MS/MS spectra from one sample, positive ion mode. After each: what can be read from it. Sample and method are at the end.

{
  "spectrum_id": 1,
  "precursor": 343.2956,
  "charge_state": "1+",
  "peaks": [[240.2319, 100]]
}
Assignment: Ion formula C19H39N2O3+; adduct and structure open. Class: Carboxylic acids and derivatives. RT = 0.8 min CE 30.
Assigned peaks: 240.2319: C15H30NO+

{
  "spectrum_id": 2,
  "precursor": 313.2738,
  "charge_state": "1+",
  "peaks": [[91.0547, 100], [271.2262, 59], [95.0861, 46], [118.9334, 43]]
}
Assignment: Ion formula C19H37O3+; adduct and structure open. RT = 0.9 min CE 30.
Assigned peaks: 95.0861: C7H11+; 91.0547: C7H7+

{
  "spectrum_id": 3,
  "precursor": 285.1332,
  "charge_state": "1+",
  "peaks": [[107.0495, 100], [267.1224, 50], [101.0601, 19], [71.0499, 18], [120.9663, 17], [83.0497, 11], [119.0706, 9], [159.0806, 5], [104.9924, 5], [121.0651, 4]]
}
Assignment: Ion formula C14H21O6+; adduct and structure open. Class: Fatty Acyls. RT = 0.8 min CE 30.
Assigned peaks: 267.1224: C14H19O5+ loss of H2O; 159.0806: C11H11O+; 119.0706: C5H11O3+; 107.0495: C7H7O+; 101.0601: C5H9O2+; 83.0497: C5H7O+; 71.0499: C4H7O+

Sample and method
Organism: Homo sapiens
MS platform: Thermo Q Exactive Orbitrap
Method: lipidomics, positive mode
Extract: MeOH:MeCN:H2O (5:3:2)
Material: cultured CD34+-derived reticulocytes
Data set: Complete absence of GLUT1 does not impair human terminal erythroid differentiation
